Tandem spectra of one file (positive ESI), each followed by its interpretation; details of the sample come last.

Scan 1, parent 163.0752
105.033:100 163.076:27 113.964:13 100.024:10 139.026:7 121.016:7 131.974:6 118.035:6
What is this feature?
Ion formula C10H11O2+; adduct and structure open. Possibly formed in the source. (p = 0.94). RT 4.5 min.

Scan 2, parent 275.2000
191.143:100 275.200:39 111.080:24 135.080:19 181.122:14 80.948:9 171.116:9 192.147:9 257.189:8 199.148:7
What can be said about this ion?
Ion formula C18H27O2+; adduct and structure open. (p = 1.00). RT 4.6 min.

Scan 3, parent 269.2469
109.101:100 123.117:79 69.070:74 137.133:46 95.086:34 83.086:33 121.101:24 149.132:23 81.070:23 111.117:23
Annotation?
Likely formula C17H32O2 ([M+H]+, ion C17H33O2+). (p = 0.86). RT 4.6 min.
Possible structures for C17H32O2 [M+H]+ (probability): CC(O)CC1C(C)(O)CCC2C(C)(C)CCCC21C: 16% | none of these: 84%

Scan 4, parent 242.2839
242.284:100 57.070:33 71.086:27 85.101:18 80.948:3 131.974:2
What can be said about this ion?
Ion formula C16H36N+; adduct and structure open. Class: Organonitrogen compounds. (p = 1.00). RT 4.6 min.

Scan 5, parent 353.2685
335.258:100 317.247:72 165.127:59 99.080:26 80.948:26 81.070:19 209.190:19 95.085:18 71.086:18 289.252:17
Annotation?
Likely formula C21H36O4 ([M+H]+, ion C21H37O4+). (p = 0.89). RT 4.7 min.

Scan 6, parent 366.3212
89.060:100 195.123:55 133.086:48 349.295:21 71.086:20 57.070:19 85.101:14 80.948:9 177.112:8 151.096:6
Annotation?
Likely formula C19H40O5 ([M+NH4]+, ion C19H44NO5+). Class: Organooxygen compounds. (p = 0.98). RT 4.7 min.
Possible structures for C19H40O5 [M+NH4]+ (probability): 2-[2-[2-(2-undecoxyethoxy)ethoxy]ethoxy]ethanol, CCCCCCCCCCCOCCOCCOCCOCCO: 49% | none of these: 51%

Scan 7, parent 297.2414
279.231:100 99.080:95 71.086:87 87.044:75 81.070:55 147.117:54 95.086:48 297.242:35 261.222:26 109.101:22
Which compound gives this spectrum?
Ion formula C18H33O3+; adduct and structure open. (p = 1.00). RT 4.7 min.

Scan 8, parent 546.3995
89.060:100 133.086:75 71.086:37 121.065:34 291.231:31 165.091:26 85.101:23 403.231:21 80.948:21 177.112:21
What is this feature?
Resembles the [M+NH4]+ spectrum of Nonoxynol-9 (CCCCCCCCCc1ccc(OCCOCCOCCOCCOCCOCCOCCOCCOCCO)cc1, m/z 634.4525); the precursor differs by -C4H8O2. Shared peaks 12, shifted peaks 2. So [M+NH4]+ of C29H52O8. The formula is firmer than the structure. RT 4.8 min.

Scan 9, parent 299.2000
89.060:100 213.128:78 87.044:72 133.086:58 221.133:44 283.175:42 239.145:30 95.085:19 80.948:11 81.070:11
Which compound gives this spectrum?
Ion formula C20H27O2+; adduct and structure open. (p = 0.94). RT 4.8 min.

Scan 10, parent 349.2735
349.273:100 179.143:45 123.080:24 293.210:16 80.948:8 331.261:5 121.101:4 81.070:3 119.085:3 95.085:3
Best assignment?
Ion formula C22H37O3+; adduct and structure open. (p = 0.99). RT 4.8 min.

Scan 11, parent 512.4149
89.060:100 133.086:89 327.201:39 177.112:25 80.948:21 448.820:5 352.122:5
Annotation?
Likely formula C26H54O8 ([M+NH4]+, ion C26H58NO8+). Class: Organooxygen compounds. (p = 0.95). RT 4.8 min.
Possible structures for C26H54O8 [M+NH4]+ (probability): Dodecylheptaglycol, CCCCCCCCCCCCOCCOCCOCCOCCOCCOCCOCCO: 30% | CCCCCCCCCCC(C)OCCOCCOCCOCCOCCOCCOCCO (in silico): 5% | none of these: 65%

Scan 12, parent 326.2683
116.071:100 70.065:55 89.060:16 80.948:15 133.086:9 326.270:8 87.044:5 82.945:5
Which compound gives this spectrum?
Ion formula C19H36NO3+; adduct and structure open. Class: Carboxylic acids and derivatives. (p = 1.00). RT 4.9 min.

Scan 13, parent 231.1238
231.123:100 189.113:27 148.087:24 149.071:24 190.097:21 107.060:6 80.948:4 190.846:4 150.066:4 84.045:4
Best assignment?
Ion formula C12H15N4O+; adduct and structure open. (p = 1.00). RT 4.9 min.

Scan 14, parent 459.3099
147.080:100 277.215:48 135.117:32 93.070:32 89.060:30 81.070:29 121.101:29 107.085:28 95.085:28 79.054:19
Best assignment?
Ion formula C28H43O5+; adduct and structure open. (p = 0.91). RT 5.0 min.

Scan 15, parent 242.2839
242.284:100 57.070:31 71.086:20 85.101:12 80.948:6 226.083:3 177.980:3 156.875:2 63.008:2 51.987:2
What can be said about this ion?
Ion formula C16H36N+; adduct and structure open. Class: Organonitrogen compounds. (p = 1.00). RT 5.0 min.

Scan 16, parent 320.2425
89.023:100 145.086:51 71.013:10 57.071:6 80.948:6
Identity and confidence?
Ion formula C16H34NO5+; adduct and structure open. (p = 0.99). RT 5.0 min.

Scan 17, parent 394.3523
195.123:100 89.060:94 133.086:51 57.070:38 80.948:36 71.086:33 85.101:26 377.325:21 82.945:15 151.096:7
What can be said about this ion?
Likely formula C21H44O5 ([M+NH4]+, ion C21H48NO5+). Class: Organooxygen compounds. (p = 0.97). RT 5.1 min.
Possible structures for C21H44O5 [M+NH4]+ (probability): 2-[2-[2-(2-tridecoxyethoxy)ethoxy]ethoxy]ethanol, CCCCCCCCCCCCCOCCOCCOCCOCCO: 30% | 2-[2-[2-[2-(11-methyldodecoxy)ethoxy]ethoxy]ethoxy]ethanol, CC(C)CCCCCCCCCCOCCOCCOCCOCCO: 5% | none of these: 65%

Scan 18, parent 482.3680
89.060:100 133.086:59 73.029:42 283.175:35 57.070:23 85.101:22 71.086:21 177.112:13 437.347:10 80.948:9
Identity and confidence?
Likely formula C24H48O8 ([M+NH4]+, ion C24H52NO8+). Class: Carboxylic acids and derivatives. (p = 0.95). RT 5.1 min.
Possible structures for C24H48O8 [M+NH4]+ (probability): CCCCCCCCCCCOCCOCCOCCOCCOCCOCCOC=O (in silico): 6% | CCCCCCCCCCCC(=O)OCCOCCOCCOCCOCCOCCO: 4% | none of these: 90%

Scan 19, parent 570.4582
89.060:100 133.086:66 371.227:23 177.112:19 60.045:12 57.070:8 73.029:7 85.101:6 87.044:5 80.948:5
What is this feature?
Likely formula C29H60O9 ([M+NH4]+, ion C29H64NO9+). Class: Organooxygen compounds. (p = 0.94). RT 5.1 min.
Possible structures for C29H60O9 [M+NH4]+ (probability): CCCCCCCCCCCC(C)OCCOCCOCCOCCOCCOCCOCCOCCO: 26% | CCCCCCCCCCCCCOCCOCCOCCOCCOCCOCCOCCOCCO: 14% | CCCCCCCCCCC(CC)OCCOCCOCCOCCOCCOCCOCCOCCO (in silico): 4% | CCCCCCC(CCCCCC)OCCOCCOCCOCCOCCOCCOCCOCCO (in silico): 3% | none of these: 53%

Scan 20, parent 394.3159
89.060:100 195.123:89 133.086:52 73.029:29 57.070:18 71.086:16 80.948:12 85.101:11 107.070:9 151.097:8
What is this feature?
Likely formula C20H40O6 ([M+NH4]+, ion C20H44NO6+). Class: Carboxylic acids and derivatives. (p = 0.96). RT 5.1 min.

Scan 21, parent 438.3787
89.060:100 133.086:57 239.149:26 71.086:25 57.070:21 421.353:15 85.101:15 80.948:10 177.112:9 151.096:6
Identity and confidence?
Likely formula C23H48O6 ([M+NH4]+, ion C23H52NO6+). Class: Organooxygen compounds. (p = 0.98). RT 5.2 min.
Possible structures for C23H48O6 [M+NH4]+ (probability): 2-[2-[2-[2-(2-tridecoxyethoxy)ethoxy]ethoxy]ethoxy]ethanol, CCCCCCCCCCCCCOCCOCCOCCOCCOCCO: 30% | none of these: 70%

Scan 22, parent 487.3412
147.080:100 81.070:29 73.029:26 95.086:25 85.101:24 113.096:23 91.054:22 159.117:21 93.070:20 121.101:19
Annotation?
Ion formula C30H47O5+; adduct and structure open. (p = 0.98). RT 5.3 min.

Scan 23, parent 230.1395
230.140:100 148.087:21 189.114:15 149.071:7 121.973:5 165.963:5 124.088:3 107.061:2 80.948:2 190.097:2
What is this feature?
Ion formula C12H16N5+; adduct and structure open. (p = 0.94). RT 5.3 min.

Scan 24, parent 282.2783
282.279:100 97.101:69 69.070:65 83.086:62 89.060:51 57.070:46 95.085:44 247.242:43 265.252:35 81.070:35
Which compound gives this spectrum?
Ion formula C18H36NO+; adduct and structure open. Class: Fatty Acyls. (p = 1.00). RT 5.4 min.

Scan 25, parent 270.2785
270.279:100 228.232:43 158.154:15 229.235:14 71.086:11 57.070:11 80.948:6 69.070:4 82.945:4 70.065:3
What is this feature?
Likely formula C17H35NO ([M+H]+, ion C17H36NO+). (p = 0.97). RT 5.4 min.

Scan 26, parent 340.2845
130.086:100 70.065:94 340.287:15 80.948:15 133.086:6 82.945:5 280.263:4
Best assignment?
Ion formula C20H38NO3+; adduct and structure open. (p = 1.00). RT 5.4 min.

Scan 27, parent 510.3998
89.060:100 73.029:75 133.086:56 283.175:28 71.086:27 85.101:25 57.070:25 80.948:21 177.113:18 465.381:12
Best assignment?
Likely formula C26H52O8 ([M+NH4]+, ion C26H56NO8+). Class: Carboxylic acids and derivatives. (p = 0.97). RT 5.5 min.
Possible structures for C26H52O8 [M+NH4]+ (probability): CCCCCCCCCCCCCOCCOCCOCCOCCOCCOCCOC=O (in silico): 5% | CCCCCCCCCCCCCC(=O)OCCOCCOCCOCCOCCOCCO: 5% | none of these: 90%

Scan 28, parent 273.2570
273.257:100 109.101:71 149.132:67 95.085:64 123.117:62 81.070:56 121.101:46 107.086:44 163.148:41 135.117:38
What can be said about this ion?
Ion formula C20H33+; adduct and structure open. (p = 1.00). RT 5.5 min.

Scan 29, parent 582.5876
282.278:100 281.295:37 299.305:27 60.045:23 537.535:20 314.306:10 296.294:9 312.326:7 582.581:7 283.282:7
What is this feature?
Unknown. RT 5.5 min.

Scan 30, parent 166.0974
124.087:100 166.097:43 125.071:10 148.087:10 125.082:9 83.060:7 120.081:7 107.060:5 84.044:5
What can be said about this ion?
Likely formula C8H11N3O ([M+H]+, ion C8H12N3O+). (p = 0.88). RT 5.5 min.
Possible structures for C8H11N3O [M+H]+ (probability): N-(2,5-dimethylpyrimidin-4-yl)acetamide, CC(=O)Nc1nc(C)ncc1C (in silico): 9% | CC(=O)Nc1cnc(C)nc1C (in silico): 4% | CC(=O)Nc1nc(C)cnc1C (in silico): 4% | none of these: 83%

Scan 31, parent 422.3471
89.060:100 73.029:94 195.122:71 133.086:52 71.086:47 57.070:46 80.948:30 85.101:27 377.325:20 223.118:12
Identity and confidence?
Likely formula C22H44O6 ([M+NH4]+, ion C22H48NO6+). Class: Carboxylic acids and derivatives. (p = 0.93). RT 5.6 min.
Possible structures for C22H44O6 [M+NH4]+ (probability): CCCCCCCCCCCCCOCCOCCOCCOCCOC=O (in silico): 20% | none of these: 80%

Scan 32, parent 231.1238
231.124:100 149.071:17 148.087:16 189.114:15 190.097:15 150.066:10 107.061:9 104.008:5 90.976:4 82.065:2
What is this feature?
Ion formula C12H15N4O+; adduct and structure open. (p = 1.00). RT 5.6 min.

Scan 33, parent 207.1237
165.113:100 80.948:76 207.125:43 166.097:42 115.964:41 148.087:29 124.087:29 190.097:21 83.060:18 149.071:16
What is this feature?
Ion formula C10H15N4O+; adduct and structure open. (p = 1.00). RT 5.7 min.

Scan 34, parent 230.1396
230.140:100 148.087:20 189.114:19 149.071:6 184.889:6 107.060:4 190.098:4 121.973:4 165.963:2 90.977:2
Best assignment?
Ion formula C12H16N5+; adduct and structure open. (p = 0.94). RT 5.7 min.

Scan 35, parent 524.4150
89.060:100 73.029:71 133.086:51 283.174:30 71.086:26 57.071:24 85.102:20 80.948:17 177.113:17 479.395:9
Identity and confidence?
Likely formula C27H54O8 ([M+NH4]+, ion C27H58NO8+). Class: Carboxylic acids and derivatives. (p = 0.96). RT 5.7 min.
Possible structures for C27H54O8 [M+NH4]+ (probability): CCCCCCCCCCCCCCOCCOCCOCCOCCOCCOCCOC=O (in silico): 14% | none of these: 86%

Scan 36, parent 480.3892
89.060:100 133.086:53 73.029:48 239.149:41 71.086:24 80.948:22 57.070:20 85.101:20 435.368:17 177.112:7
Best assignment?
Likely formula C25H50O7 ([M+NH4]+, ion C25H54NO7+). Class: Carboxylic acids and derivatives. (p = 0.94). RT 5.7 min.
Possible structures for C25H50O7 [M+NH4]+ (probability): CCCCCCCCCCCCCCOCCOCCOCCOCCOCCOC=O (in silico): 11% | CCCCCCCCCCCCCOCCOCCOCCOCCOCCOC(C)=O: 5% | none of these: 84%

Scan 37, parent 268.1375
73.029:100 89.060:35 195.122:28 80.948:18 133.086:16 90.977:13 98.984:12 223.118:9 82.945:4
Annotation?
Likely formula C10H18O7 ([M+NH4]+, ion C10H22NO7+). Class: Carboxylic acids and derivatives. (p = 0.96). RT 5.8 min.
Possible structures for C10H18O7 [M+NH4]+ (probability): 2-[2-[2-(2-formyloxyethoxy)ethoxy]ethoxy]ethyl formate, O=COCCOCCOCCOCCOC=O: 44% | O=CC(=O)OCCOCCOCCOCCO (in silico): 6% | none of these: 50%

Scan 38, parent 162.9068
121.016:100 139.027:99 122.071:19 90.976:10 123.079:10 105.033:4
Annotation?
No confident match or formula. RT 5.8 min.

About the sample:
Source given for the study: environmental samples
Mass spectrometer: Q Exactive
Preparation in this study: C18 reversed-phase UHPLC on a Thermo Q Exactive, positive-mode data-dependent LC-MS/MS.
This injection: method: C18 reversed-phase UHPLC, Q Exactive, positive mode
Study: EMP 500 Metabolomics
Keywords: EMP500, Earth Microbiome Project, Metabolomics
